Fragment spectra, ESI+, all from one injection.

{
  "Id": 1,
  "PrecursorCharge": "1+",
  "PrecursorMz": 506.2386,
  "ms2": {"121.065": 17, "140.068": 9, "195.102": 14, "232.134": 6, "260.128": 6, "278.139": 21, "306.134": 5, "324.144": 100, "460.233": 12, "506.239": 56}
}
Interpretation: Main product ions: 324.144 C16H22NO6+, 278.139 C15H20NO4+. Best ion formula, uncertain: C26H36NO9+. Eluted at 6.4 min.

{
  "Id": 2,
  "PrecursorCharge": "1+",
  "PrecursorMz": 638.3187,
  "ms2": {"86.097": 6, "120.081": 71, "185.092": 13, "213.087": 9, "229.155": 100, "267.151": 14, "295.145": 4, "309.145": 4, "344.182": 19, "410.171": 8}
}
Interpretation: C33H44N5O8+; most likely C33H43N5O8 as [M+H]+. No structure assigned. Class: Polypeptides. Eluted at 6.0 min.
Ranked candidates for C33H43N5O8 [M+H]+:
- CCC(C)C(NC(=O)C1CCCN1C(=O)C(Cc1ccccc1)NC(=O)C(CC(=O)O)NC(=O)C(N)Cc1ccccc1)C(=O)O (in silico): 0.10
- CC(C)CC(NC(=O)C1CCCN1C(=O)C(Cc1ccccc1)NC(=O)C(CC(=O)O)NC(=O)C(N)Cc1ccccc1)C(=O)O (in silico): 0.04
- none of these: 0.86

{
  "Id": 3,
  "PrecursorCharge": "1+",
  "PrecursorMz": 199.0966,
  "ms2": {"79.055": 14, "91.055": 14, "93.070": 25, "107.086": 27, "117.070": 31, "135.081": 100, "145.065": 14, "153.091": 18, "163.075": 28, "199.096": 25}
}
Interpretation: C10H15O4+; most likely C10H14O4 as [M+H]+. No structure assigned. Eluted at 5.8 min.

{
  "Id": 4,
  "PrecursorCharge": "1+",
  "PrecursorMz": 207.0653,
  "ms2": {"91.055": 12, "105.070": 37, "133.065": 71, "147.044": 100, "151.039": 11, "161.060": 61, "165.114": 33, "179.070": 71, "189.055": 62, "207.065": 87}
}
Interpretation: The ion is C11H11O4+. Eluted at 5.6 min.

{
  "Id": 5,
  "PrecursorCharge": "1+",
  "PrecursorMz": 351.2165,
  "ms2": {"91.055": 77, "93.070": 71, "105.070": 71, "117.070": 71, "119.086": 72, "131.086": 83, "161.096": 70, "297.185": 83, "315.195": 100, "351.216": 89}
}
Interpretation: The ion is C20H31O5+. Eluted at 6.4 min.

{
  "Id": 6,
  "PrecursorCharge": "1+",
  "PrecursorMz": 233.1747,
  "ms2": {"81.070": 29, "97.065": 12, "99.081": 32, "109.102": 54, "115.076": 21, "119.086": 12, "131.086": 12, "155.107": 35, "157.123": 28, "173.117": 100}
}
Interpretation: The ion is C12H25O4+. Eluted at 6.3 min.

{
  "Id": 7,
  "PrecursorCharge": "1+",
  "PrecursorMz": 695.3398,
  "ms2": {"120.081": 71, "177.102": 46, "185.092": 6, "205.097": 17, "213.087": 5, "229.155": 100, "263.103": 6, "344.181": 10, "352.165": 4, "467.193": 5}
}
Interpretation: Unknown. Eluted at 6.2 min.

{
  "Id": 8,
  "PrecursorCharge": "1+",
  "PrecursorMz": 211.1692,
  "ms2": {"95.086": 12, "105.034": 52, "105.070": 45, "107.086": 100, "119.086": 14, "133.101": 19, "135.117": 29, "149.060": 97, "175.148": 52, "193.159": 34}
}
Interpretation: The ion is C13H23O2+. Eluted at 5.7 min.

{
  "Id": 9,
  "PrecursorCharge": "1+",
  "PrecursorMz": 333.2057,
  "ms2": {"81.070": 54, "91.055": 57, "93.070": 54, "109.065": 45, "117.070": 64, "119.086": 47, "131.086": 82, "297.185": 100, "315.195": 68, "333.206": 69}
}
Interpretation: Level 3: related to the [M+H]+ ion of a known compound, CC12CC(O)C(O)CC1CCC1=C2CC(=O)C2(C)CC(=O)CC12, with +CH2 (+14.0157 Da). Likely C20H28O4, observed as [M+H]+. The scaffold is a hypothesis. Eluted at 6.1 min.

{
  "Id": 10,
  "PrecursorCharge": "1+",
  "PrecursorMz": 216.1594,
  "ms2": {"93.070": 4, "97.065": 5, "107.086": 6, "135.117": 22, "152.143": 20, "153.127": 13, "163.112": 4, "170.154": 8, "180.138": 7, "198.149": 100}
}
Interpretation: Fragment formulas: 198.149 C11H20NO2+, 152.143 C10H18N+, 135.117 C10H15+. C11H22NO3+; most likely C11H21NO3 as [M+H]+. No structure assigned. Eluted at 5.9 min.
Ranked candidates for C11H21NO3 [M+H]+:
- 11-amino-11-oxoundecanoic acid, NC(=O)CCCCCCCCCC(=O)O (in silico): 0.19
- 11-amino-2-oxoundecanoic acid, NCCCCCCCCCC(=O)C(=O)O: 0.03
- none of these: 0.78

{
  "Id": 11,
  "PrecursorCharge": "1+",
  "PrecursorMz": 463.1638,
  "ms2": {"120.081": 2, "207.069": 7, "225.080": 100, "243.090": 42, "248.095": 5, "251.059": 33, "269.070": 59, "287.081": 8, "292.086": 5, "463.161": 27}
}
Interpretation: Unknown. Eluted at 6.2 min.

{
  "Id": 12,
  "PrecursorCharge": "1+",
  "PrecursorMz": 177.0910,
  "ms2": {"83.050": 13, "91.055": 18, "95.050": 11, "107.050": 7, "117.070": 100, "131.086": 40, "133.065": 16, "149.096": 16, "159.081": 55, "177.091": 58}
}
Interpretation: The ion is C11H13O2+. Eluted at 6.2 min.

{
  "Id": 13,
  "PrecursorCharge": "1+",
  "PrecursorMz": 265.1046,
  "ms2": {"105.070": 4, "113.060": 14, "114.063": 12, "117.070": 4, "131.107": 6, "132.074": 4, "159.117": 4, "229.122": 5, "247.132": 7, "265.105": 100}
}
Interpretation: The ion is C12H18NaO5+. This ion alone may not settle the call. Eluted at 5.8 min.

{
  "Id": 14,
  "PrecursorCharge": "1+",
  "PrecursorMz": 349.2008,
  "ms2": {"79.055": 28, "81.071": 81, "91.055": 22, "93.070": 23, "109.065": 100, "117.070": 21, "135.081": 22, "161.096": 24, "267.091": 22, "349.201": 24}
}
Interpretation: Fragments: 161.096 C11H13O+, 109.065 C7H9O+, 93.070 C7H9+, 91.055 C7H7+, 81.071 C6H9+, 79.055 C6H7+. C20H29O5+; most likely C20H28O5 as [M+H]+. No structure assigned. Eluted at 5.9 min.

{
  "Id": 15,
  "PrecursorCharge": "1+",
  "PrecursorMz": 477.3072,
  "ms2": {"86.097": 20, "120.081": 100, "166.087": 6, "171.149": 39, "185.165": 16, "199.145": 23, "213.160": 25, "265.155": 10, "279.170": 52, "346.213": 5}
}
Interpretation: Fragment formulas: 279.170 C15H23N2O3+, 213.160 C11H21N2O2+, 171.149 C9H19N2O+, 120.081 C8H10N+. C25H41N4O5+; most likely C25H40N4O5 as [M+H]+. No structure assigned. Eluted at 5.6 min.

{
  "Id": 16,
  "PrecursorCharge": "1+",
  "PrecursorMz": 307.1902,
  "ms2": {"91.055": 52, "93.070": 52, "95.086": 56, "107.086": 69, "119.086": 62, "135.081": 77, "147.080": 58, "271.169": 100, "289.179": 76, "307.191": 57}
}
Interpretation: Fragments: 271.169 C18H23O2+, 135.081 C9H11O+. Best formula C18H26O4 as [M+H]+; not identified further. Eluted at 6.2 min.

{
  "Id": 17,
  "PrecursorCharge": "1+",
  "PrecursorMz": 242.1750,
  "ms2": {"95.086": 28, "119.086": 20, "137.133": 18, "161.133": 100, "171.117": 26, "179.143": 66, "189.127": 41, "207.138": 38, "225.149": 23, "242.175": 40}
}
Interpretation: Assigned ions: 189.127 C13H17O+, 179.143 C12H19O+, 161.133 C12H17+. The ion is C13H24NO3+. Eluted at 6.5 min.

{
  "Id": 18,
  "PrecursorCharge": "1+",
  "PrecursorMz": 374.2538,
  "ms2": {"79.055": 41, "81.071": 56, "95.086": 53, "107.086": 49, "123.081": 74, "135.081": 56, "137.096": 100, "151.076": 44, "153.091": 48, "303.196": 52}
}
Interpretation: C19H36NO6+; most likely C19H32O6 as [M+NH4]+. No structure assigned. Eluted at 6.4 min.

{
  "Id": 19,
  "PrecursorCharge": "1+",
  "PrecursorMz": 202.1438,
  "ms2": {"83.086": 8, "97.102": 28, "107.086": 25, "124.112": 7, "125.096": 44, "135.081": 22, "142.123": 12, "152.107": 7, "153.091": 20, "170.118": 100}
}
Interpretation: The ion is C10H20NO3+. Class: Fatty Acyls. Eluted at 5.6 min.

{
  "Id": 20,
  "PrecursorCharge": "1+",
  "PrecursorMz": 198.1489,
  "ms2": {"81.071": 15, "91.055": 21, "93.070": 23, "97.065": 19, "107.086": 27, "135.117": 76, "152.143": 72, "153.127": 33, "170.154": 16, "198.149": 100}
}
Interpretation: The ion is C11H20NO2+. Eluted at 5.9 min.

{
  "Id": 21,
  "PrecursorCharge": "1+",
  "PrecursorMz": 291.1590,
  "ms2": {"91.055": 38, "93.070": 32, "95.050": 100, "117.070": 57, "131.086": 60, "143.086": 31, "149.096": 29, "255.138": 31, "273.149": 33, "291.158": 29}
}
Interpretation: The ion is C17H23O4+. Eluted at 6.4 min.

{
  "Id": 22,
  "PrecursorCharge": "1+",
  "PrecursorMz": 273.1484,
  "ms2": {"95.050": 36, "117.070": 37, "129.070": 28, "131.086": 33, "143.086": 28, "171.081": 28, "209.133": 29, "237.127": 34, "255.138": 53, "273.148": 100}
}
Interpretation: Main product ions: 255.138 C17H19O2+, 117.070 C9H9+. The ion is C17H21O3+. Possibly an in-source product of scan 21. Eluted at 6.4 min.

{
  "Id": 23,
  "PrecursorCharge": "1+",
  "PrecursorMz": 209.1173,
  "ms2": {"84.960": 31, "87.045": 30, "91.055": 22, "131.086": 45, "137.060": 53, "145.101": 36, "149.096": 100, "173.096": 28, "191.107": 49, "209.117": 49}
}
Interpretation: Peaks explained: 191.107 C12H15O2+, 149.096 C10H13O+, 137.060 C8H9O2+, 131.086 C10H11+. The ion is C12H17O3+. Eluted at 5.8 min.

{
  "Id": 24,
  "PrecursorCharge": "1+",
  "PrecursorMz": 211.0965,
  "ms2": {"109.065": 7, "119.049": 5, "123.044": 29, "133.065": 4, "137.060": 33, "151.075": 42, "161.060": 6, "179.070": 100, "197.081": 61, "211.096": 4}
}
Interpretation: The ion is C11H15O4+. Eluted at 6.4 min.

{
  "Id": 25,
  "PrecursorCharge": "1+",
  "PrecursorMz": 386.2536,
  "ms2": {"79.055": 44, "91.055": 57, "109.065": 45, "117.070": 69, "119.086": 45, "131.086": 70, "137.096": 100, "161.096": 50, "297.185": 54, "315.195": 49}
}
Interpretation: The ion is C20H36NO6+. Eluted at 6.1 min.

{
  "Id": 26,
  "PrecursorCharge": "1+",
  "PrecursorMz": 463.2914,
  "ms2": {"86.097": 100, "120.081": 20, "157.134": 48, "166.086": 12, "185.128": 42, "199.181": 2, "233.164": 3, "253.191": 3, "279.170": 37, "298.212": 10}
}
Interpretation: Peaks explained: 279.170 C15H23N2O3+, 185.128 C9H17N2O2+, 166.086 C9H12NO2+, 157.134 C8H17N2O+, 120.081 C8H10N+, 86.097 C5H12N+. C24H39N4O5+; most likely C24H38N4O5 as [M+H]+. No structure assigned. Class: Polypeptides. Eluted at 5.7 min.

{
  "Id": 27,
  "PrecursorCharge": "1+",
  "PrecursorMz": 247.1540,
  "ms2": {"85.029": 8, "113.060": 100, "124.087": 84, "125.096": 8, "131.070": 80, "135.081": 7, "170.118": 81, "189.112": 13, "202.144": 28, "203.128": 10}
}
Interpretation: Fragment formulas: 189.112 C9H17O4+, 131.070 C6H11O3+, 113.060 C6H9O2+. The ion is C12H23O5+. Eluted at 5.6 min.

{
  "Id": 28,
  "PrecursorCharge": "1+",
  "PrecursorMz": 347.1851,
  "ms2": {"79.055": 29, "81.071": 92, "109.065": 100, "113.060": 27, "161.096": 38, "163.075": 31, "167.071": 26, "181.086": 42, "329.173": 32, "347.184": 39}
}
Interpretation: The ion is C20H27O5+. Eluted at 6.0 min.

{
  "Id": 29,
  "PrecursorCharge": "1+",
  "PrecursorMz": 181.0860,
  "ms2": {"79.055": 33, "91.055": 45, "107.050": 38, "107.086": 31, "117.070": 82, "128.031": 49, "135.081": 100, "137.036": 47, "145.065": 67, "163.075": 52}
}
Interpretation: C10H13O3+; most likely C10H12O3 as [M+H]+. No structure assigned. Eluted at 5.8 min.

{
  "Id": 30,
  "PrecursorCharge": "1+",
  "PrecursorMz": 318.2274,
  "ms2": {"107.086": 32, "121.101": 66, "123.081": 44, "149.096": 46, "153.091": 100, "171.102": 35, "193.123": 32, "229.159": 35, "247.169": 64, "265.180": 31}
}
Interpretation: C16H32NO5+; most likely C16H28O5 as [M+NH4]+. No structure assigned. Eluted at 6.0 min.

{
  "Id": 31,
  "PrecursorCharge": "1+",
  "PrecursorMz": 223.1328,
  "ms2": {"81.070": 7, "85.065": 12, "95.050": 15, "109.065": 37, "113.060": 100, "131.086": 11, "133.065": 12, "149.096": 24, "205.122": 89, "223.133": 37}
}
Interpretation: The ion is C13H19O3+. Eluted at 5.8 min.

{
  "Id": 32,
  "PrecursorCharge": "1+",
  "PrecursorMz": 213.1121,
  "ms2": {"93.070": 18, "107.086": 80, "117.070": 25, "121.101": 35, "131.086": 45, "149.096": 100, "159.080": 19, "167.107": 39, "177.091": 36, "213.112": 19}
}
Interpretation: Fragments: 167.107 C10H15O2+, 149.096 C10H13O+, 131.086 C10H11+, 107.086 C8H11+. C11H17O4+; most likely C11H16O4 as [M+H]+. No structure assigned. Eluted at 6.2 min.
Ranked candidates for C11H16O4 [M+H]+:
- 3,4-Methyleneazelaic acid, C=C(CCCCC(=O)O)C(=C)CC(=O)O: 0.10
- none of these: 0.90

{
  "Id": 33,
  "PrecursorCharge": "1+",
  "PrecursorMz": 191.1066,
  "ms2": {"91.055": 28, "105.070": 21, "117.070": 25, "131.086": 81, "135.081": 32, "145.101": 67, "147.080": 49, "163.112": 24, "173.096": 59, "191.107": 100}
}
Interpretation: The ion is C12H15O2+. Eluted at 5.8 min.

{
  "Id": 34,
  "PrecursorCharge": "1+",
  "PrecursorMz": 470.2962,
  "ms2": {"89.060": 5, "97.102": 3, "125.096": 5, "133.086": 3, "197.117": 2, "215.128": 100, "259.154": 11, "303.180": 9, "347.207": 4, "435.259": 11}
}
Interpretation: Fragment formulas: 435.259 C21H39O9+, 215.128 C11H19O4+, 125.096 C8H13O+, 89.060 C4H9O2+. C21H44NO10+; most likely C21H40O10 as [M+NH4]+. No structure assigned. Eluted at 6.5 min.
Ranked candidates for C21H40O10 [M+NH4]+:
- O=C(O)CCCCCCCC(=O)OCCOCCOCCOCCOCCOCCO (in silico): 0.21
- none of these: 0.79

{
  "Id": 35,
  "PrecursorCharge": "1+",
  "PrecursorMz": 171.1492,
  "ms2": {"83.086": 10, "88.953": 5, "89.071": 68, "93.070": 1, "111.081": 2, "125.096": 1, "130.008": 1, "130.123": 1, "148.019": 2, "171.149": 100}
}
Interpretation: Assigned ions: 89.071 C3H9N2O+, 83.086 C6H11+. C9H19N2O+; most likely C9H18N2O as [M+H]+. No structure assigned. Eluted at 5.6 min.
Ranked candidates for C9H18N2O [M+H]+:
- 2-amino-N-cyclohexylpropanamide, CC(N)C(=O)NC1CCCCC1: 0.08
- 2-(methylamino)-N-(1-methylcyclopentyl)acetamide, CNCC(=O)NC1(C)CCCC1: 0.04
- 1-Cyclohexyl-3-ethylurea, CCNC(=O)NC1CCCCC1: 0.04
- none of these: 0.84

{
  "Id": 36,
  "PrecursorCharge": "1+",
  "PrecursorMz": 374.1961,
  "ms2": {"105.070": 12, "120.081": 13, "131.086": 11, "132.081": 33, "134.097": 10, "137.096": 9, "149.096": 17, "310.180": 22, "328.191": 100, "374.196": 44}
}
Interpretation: C21H28NO5+; most likely C21H27NO5 as [M+H]+. No structure assigned. Eluted at 6.1 min.

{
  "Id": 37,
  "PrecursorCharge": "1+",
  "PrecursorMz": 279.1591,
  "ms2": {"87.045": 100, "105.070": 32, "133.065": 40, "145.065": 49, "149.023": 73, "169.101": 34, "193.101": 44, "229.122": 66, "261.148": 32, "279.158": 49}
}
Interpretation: C16H23O4+; most likely C16H22O4 as [M+H]+. No structure assigned. Eluted at 5.7 min.

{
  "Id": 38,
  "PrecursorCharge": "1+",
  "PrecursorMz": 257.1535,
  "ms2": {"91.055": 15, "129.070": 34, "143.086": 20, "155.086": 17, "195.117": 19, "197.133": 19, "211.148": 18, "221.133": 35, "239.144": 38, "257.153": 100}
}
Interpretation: The ion is C17H21O2+. Eluted at 6.1 min.

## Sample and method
Source: Pseudo-nitzschia australis
Mass spectrometer: Q Exactive
Preparation in this study: Cells extracted with 20% MeOH; supernatants enriched and desalted by PPL solid phase extraction. Q Exactive, top5 DDA MS/MS, positive mode.
Run details: method: Q Exactive, positive mode, top5 DDA; extract: 20% methanol; material: cell extract
Study: Pseudonitzschia Cell Extracts 191228
Tags: Pseudo-Nitzschia, Metabolomics, GNPS
MassIVE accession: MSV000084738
